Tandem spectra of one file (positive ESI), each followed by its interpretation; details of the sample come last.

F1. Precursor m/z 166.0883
107.0648 / 4%, 120.0828 / 100% <C8H10N+ (CH2O2 lost)>, 121.0845 / 15%,
166.0858 / 65% <C9H12NO2+ (precursor)>
Result: Likely formula C9H11NO2 ([M+H]+, ion C9H12NO2+). (p = 0.92). Eluted at 48 s.
Chance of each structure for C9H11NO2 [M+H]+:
- Phenylalanine, NC(Cc1ccccc1)C(=O)O, p=0.30
- 4,5,6,7-tetrahydro-3H-indole-5-carboxylic acid, O=C(O)C1CCC2=C(CC=N2)C1, p=0.04
- none of these, p=0.66

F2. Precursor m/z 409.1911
100.0789 / 9%, 188.0704 / 76% <C11H10NO2+>, 189.0747 / 7%,
190.0816 / 5% <C6H12N3O4+>, 205.0318 / 7%, 205.0949 / 100% <C6H13N4O4+>,
206.0965 / 22%, 228.9384 / 9%, 301.8758 / 5%,
407.2578 / 7%
Result: The ion is C22H25N4O4+. Likely class: Indoles and derivatives. (p = 0.99). Eluted at 70 s.
Chance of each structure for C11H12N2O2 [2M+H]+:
- Tryptophan, NC(Cc1c[nH]c2ccccc12)C(=O)O, p=0.30
- none of these, p=0.70

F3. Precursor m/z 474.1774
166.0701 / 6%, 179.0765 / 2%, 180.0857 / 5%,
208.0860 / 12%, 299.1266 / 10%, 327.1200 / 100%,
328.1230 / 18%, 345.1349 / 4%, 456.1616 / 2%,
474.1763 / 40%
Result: [M+H]+ of Folinic acid (C20H23N7O7); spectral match. N=c1nc(O)c2c([nH]1)NCC(CNc1ccc(C(=O)NC(CCC(=O)O)C(=O)O)cc1)N2C=O. (Pteridines and derivatives). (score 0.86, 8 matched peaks). Eluted at 128 s.

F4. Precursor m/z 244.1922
163.1553 / 16%, 180.1758 / 21% <C12H22N+ (CH2O2 + H2O lost)>, 180.9949 / 7%,
181.1905 / 4%, 209.1151 / 15%, 226.1812 / 100% <C13H24NO2+ (H2O lost)>
Result: Likely formula C13H25NO3 ([M+H]+, ion C13H26NO3+). (p = 0.94). Eluted at 244 s.

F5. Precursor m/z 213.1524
109.0995 / 31%, 125.0918 / 18%, 139.0767 / 15% <C8H11O2+ (C4H10O lost)>,
151.1501 / 27% <C11H19+ (CH2O3 lost)>, 151.1771 / 16%, 195.1395 / 100% <C12H19O2+ (H2O lost)>,
196.1427 / 24%, 213.1553 / 16%
Result: Likely formula C12H20O3 ([M+H]+, ion C12H21O3+). (p = 0.94). Eluted at 282 s.

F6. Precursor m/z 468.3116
86.0994 / 6%, 104.1067 / 22% <C5H14NO+>, 184.0750 / 72%,
185.0810 / 5%, 285.2419 / 3% <C17H33O3+>, 296.7939 / 4%,
351.8330 / 3%, 392.0125 / 4%, 450.2992 / 9% <C22H45NO6P+ (H2O lost)>,
468.3065 / 100% <C22H47NO7P+ (precursor)>
Result: [M+H]+ of LPC 14:0, C22H46NO7P (rule-based lipid annotation). Eluted at 322 s.

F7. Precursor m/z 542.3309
104.0600 / 23%, 104.1062 / 53% <C5H14NO+>, 184.0736 / 100% <C5H15NO4P+>,
279.7622 / 20%, 281.1672 / 23%, 310.9472 / 31%,
372.7263 / 21%, 480.8127 / 18%, 485.2469 / 25%,
523.7313 / 18%
Result: Fragments are those of a lysophosphatidylcholine. Mass fits LPC 20:5, C28H48NO7P, as [M+H]+. Eluted at 328 s.

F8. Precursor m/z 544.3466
104.1082 / 29% <C5H14NO+>, 105.1120 / 7%, 116.9764 / 5%,
124.9980 / 9%, 184.0723 / 100% <C5H15NO4P+>, 284.9644 / 4%,
423.8188 / 3%, 461.9590 / 4%, 526.3434 / 6%,
544.3414 / 87% <C28H51NO7P+ (precursor)>
Result: lysophosphatidylcholine; LPC 20:4; C28H50NO7P; [M+H]+. Eluted at 344 s.

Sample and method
Sample origin: Homo sapiens
Acquired on: maXis
Study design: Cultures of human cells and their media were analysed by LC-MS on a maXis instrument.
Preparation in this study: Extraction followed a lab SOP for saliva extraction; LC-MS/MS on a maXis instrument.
Run details: material: cell culture; method: maXis
Data set: Human cell cultures
